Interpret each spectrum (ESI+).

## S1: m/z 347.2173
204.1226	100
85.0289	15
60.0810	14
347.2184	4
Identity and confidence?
Ion formula C16H31N2O6+; adduct and structure open. It comes off at 15.1 min.
Peak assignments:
  60.0810: C3H10N+
  85.0289: C4H5O2+
  204.1226: C9H18NO4+
  347.2184: C16H31N2O6+ (precursor)

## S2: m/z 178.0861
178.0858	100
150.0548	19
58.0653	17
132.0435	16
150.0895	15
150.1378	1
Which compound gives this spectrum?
Likely formula C10H11NO2 ([M+H]+, ion C10H12NO2+). It comes off at 15.1 min.
Ranked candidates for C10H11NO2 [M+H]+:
  7-ethoxy-1,3-dihydroindol-2-one, CCOc1cccc2c1NC(=O)C2, p=0.06
  4-ethoxy-2-methylfuro[3,2-c]pyridine, CCOc1nccc2oc(C)cc12, p=0.04
  ethyl (E)-3-pyridin-3-ylprop-2-enoate, CCOC(=O)C=Cc1cccnc1, p=0.03
  other, p=0.87
Peak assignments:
  58.0653: C3H8N+
  132.0435: C8H6NO+ (loss of C2H6O)
  150.0548: C8H8NO2+ (loss of C2H4)
  178.0858: C10H12NO2+ (precursor)

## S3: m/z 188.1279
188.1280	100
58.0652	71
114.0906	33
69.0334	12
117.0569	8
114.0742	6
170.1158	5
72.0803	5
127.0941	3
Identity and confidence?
Ion formula C9H18NO3+; adduct and structure open. It comes off at 15.9 min.
Peak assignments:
  58.0652: C3H8N+
  69.0334: C4H5O+
  72.0803: C4H10N+
  114.0906: C6H12NO+ (loss of C3H6O2)
  188.1280: C9H18NO3+ (precursor)

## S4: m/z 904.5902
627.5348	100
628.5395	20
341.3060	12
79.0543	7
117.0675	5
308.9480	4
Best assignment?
Ion formula C47H87NO13P+; adduct and structure open. Class: Glycerophospholipids. It comes off at 18.6 min.
Peak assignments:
  79.0543: C6H7+
  341.3060: C21H41O3+
  627.5348: C41H71O4+

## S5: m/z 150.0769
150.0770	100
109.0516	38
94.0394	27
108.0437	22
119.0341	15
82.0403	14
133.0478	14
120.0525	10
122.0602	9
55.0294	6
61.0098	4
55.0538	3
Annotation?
Ion formula C6H8N5+; adduct and structure open. It comes off at 20.0 min.
Peak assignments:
  55.0294: C2H3N2+ (loss of C4H5N3)
  82.0403: C3H4N3+ (loss of C3H4N2)
  94.0394: C4H4N3+ (loss of C2H4N2)
  108.0437: C4H4N4+•
  109.0516: C4H5N4+ (loss of C2H3N)
  119.0341: C5H3N4+ (loss of CH5N)
  150.0770: C6H8N5+ (precursor)

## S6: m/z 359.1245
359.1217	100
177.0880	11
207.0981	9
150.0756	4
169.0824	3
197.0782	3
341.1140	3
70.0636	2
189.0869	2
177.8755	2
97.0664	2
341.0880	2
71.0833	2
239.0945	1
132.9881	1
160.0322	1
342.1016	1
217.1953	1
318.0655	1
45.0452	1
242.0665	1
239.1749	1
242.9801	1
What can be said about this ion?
No annotation. It comes off at 22.2 min.

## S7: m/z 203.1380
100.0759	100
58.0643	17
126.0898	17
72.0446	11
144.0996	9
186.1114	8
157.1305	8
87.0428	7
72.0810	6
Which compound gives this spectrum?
Likely formula C9H18N2O3 ([M+H]+, ion C9H19N2O3+). It comes off at 23.0 min.
Ranked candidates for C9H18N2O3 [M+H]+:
  N-Acetylisoputreanine, CC(=O)NCCCNCCCC(=O)O, p=0.61
  other, p=0.39
Peak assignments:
  58.0643: C3H8N+
  72.0446: C3H6NO+
  72.0810: C4H10N+
  100.0759: C5H10NO+
  186.1114: C9H16NO3+ (loss of NH3)

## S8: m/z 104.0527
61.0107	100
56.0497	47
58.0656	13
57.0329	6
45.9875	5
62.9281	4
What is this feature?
Likely formula C4H9NS ([M+H]+, ion C4H10NS+). It comes off at 23.2 min.
Ranked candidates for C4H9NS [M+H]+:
  CSCCC=N (in silico), p=0.17
  1-(methylsulfanylmethyl)aziridine, CSCN1CC1, p=0.10
  N-(methylsulfanylmethyl)ethenamine, C=CNCSC, p=0.05
  other, p=0.68
Peak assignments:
  56.0497: C3H6N+ (loss of CH4S)
  58.0656: C3H8N+ (loss of CH2S)
  61.0107: C2H5S+ (loss of C2H5N)

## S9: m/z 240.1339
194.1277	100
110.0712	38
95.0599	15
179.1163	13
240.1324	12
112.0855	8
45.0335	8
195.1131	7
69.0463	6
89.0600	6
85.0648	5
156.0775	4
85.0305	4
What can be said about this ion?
Likely formula C11H17N3O3 ([M+H]+, ion C11H18N3O3+). It comes off at 24.5 min.
Peak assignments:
  45.0335: C2H5O+
  85.0648: C5H9O+
  95.0599: C5H7N2+
  110.0712: C5H8N3+
  156.0775: C6H10N3O2+ (loss of C5H8O)
  194.1277: C10H16N3O+ (loss of CH2O2)
  195.1131: C10H15N2O2+ (loss of CH3NO)
  240.1324: C11H18N3O3+ (precursor)

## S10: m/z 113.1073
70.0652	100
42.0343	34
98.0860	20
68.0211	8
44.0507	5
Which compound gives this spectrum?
Ion formula C6H13N2+; adduct and structure open. It comes off at 24.6 min.
Peak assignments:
  42.0343: C2H4N+ (loss of C4H9N)
  70.0652: C4H8N+ (loss of C2H5N)

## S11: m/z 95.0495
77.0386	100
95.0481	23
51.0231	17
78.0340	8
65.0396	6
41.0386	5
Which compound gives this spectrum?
Ion formula C6H7O+; adduct and structure open. It comes off at 25.3 min.
Peak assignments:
  41.0386: C3H5+ (loss of C3H2O)
  51.0231: C4H3+ (loss of C2H4O)
  77.0386: C6H5+ (loss of H2O)
  95.0481: C6H7O+ (precursor)

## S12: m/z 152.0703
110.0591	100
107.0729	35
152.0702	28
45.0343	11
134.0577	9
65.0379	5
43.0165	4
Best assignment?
Ion formula C8H10NO2+; adduct and structure open. It comes off at 25.6 min.
Peak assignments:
  45.0343: C2H5O+
  65.0379: C5H5+ (loss of C3H5NO2)
  107.0729: C7H9N+•
  110.0591: C6H8NO+ (loss of C2H2O)
  152.0702: C8H10NO2+ (precursor)

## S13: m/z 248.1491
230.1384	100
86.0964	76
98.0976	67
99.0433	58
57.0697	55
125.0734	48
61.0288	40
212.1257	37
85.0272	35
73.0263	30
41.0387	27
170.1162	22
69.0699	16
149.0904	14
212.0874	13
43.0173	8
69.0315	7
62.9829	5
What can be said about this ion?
Likely formula C11H21NO5 ([M+H]+, ion C11H22NO5+). It comes off at 26.3 min.
Ranked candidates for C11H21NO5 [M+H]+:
  OCC1OC(O)(CN2CCCCC2)C(O)C1O, p=0.40
  2-(hydroxymethyl)-6-piperidin-1-yloxane-3,4,5-triol, OCC1OC(N2CCCCC2)C(O)C(O)C1O, p=0.26
  3,4,5,6-tetrahydroxy-1-piperidin-1-ylhexan-2-one, O=C(CN1CCCCC1)C(O)C(O)C(O)CO, p=0.03
  OCC1(O)OC(CN2CCCCC2)C(O)C1O, p=0.03
  other, p=0.28
Peak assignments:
  41.0387: C3H5+
  43.0173: C2H3O+
  57.0697: C4H9+
  61.0288: C2H5O2+
  69.0699: C5H9+
  86.0964: C5H12N+
  99.0433: C5H7O2+
  230.1384: C11H20NO4+ (loss of H2O)

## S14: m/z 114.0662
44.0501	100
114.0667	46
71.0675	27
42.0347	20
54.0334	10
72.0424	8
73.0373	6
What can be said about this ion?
Likely formula C4H7N3O ([M+H]+, ion C4H8N3O+). It comes off at 27.2 min.
Ranked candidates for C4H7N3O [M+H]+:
  3-(N-Nitrosomethylamino)propionitrile, CN(CCC#N)N=O, p=0.12
  other, p=0.88
Peak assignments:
  42.0347: C2H4N+ (loss of C2H4N2O)
  44.0501: C2H6N+ (loss of C2H2N2O)
  54.0334: C3H4N+ (loss of CH4N2O)
  114.0667: C4H8N3O+ (precursor)

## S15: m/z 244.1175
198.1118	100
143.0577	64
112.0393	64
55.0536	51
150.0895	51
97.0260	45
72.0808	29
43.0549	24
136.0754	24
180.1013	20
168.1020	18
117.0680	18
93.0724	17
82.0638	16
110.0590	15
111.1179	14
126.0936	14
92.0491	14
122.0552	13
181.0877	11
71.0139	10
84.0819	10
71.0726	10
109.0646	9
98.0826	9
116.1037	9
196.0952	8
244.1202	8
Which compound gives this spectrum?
Ion formula C11H18NO5+; adduct and structure open. It comes off at 29.3 min.
Peak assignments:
  43.0549: C3H7+
  55.0536: C4H7+
  72.0808: C4H10N+
  92.0491: C6H6N+
  109.0646: C7H9O+
  110.0590: C6H8NO+
  112.0393: C5H6NO2+
  136.0754: C8H10NO+
  168.1020: C9H14NO2+ (loss of C2H4O3)
  180.1013: C10H14NO2+ (loss of CH2O2 + H2O)
  198.1118: C10H16NO3+ (loss of CH2O2)
  244.1202: C11H18NO5+ (precursor)

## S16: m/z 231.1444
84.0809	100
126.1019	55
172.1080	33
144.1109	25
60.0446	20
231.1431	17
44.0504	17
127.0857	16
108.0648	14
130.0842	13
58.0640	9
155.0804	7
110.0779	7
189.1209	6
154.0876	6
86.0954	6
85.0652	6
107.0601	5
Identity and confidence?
Likely formula C9H18N4O3 ([M+H]+, ion C9H19N4O3+). It comes off at 29.4 min.
Ranked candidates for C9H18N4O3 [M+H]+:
  2-acetamido-6-(diaminomethylideneamino)hexanoic acid, CC(=O)NC(CCCCN=C(N)N)C(=O)O, p=0.52
  other, p=0.48
Peak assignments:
  44.0504: C2H6N+
  60.0446: C2H6NO+
  84.0809: C5H10N+
  85.0652: C5H9O+
  86.0954: C5H12N+
  107.0601: C6H7N2+
  108.0648: C3H10NO3+
  126.1019: C6H12N3+
  127.0857: C6H11N2O+
  155.0804: C7H11N2O2+ (loss of C2H8N2O)
  172.1080: C7H14N3O2+ (loss of C2H5NO)
  231.1431: C9H19N4O3+ (precursor)

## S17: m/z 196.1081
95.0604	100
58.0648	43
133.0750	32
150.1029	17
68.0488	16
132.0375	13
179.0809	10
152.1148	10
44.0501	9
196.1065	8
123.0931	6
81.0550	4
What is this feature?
Likely formula C9H13N3O2 ([M+H]+, ion C9H14N3O2+). It comes off at 31.1 min.
Peak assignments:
  44.0501: C2H6N+
  58.0648: C3H8N+
  68.0488: C4H6N+
  95.0604: C5H7N2+
  133.0750: C8H9N2+ (loss of CH5NO2)
  150.1029: C8H12N3+ (loss of CH2O2)
  179.0809: C9H11N2O2+ (loss of NH3)
  196.1065: C9H14N3O2+ (precursor)

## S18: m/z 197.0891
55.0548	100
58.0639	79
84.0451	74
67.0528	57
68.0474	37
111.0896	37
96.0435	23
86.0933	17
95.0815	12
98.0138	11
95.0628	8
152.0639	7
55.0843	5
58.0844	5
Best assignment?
Ion formula C7H14N2NaO3+; adduct and structure open. This ion alone may not settle the call. It comes off at 31.4 min.
Peak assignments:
  55.0548: C4H7+
  68.0474: C2H7NNa+
  84.0451: C4H6NO+
  96.0435: C5H6NO+
  111.0896: C4H12N2Na+ (loss of C3H2O3)

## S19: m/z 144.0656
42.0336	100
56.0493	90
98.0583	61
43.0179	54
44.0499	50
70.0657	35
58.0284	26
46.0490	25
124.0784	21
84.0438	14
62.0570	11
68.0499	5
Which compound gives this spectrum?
Ion formula C6H10NO3+; adduct and structure open. It comes off at 35.9 min.
Peak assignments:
  42.0336: C2H4N+
  43.0179: C2H3O+
  44.0499: C2H6N+
  56.0493: C3H6N+ (loss of C3H4O3)
  58.0284: C2H4NO+ (loss of C4H6O2)
  68.0499: C4H6N+ (loss of C2H4O3)
  70.0657: C4H8N+ (loss of C2H2O3)
  84.0438: C4H6NO+ (loss of C2H4O2)

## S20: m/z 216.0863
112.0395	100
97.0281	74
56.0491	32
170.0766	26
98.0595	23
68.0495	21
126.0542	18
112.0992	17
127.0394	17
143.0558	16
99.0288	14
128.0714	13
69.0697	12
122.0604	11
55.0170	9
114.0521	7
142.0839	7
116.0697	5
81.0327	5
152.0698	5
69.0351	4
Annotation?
Ion formula C9H14NO5+; adduct and structure open. It comes off at 36.9 min.
Peak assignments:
  55.0170: C3H3O+
  56.0491: C3H6N+
  68.0495: C4H6N+
  69.0697: C5H9+
  81.0327: C5H5O+
  97.0281: C5H5O2+
  98.0595: C5H8NO+
  112.0395: C5H6NO2+
  116.0697: C5H10NO2+
  122.0604: C7H8NO+ (loss of C2H6O4)
  126.0542: C6H8NO2+ (loss of C3H6O3)
  127.0394: C6H7O3+ (loss of C3H7NO2)
  128.0714: C6H10NO2+ (loss of C3H4O3)
  152.0698: C8H10NO2+ (loss of CH2O2 + H2O)

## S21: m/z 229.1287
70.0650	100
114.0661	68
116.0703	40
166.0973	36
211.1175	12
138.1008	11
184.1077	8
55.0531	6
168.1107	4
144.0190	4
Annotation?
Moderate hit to N(delta)-(5-Methyl-4-oxo-2-imidazolin-2-yl)ornithine, CC1N=C(NCCCC(N)C(=O)O)NC1=O; C9H16N4O3 as [M+H]+. The formula is firmer than the structure. The spectrum does not separate it from Cc1[nH]c(NCCCC(N)C(=O)O)nc1O. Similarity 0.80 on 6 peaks. It comes off at 37.5 min.
Peak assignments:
  70.0650: C4H8N+
  114.0661: C4H8N3O+
  116.0703: C5H10NO2+
  166.0973: C8H12N3O+ (loss of CH5NO2)
  184.1077: C8H14N3O2+ (loss of CH3NO)
  211.1175: C9H15N4O2+ (loss of H2O)

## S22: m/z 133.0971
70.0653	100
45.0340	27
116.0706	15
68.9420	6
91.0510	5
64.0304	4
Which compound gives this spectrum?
Likely formula C5H12N2O2 ([M+H]+, ion C5H13N2O2+). It comes off at 38.6 min.
Ranked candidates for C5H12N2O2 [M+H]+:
  Ornithine, NCCCC(N)C(=O)O, p=0.40
  other, p=0.60
Peak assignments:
  45.0340: C2H5O+ (loss of C3H8N2O)
  70.0653: C4H8N+ (loss of CH5NO2)
  91.0510: C2H7N2O2+ (loss of C3H6)
  116.0706: C5H10NO2+ (loss of NH3)

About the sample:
Species: Homo sapiens
MS platform: 6545 Q-TOF LC/MS
Study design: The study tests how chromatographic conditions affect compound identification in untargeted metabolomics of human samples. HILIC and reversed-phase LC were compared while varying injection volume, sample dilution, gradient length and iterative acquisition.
Sample metadata: dose: 8 uL injection
Study: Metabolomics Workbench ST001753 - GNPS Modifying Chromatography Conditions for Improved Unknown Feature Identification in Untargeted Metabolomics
Keywords: GNPS
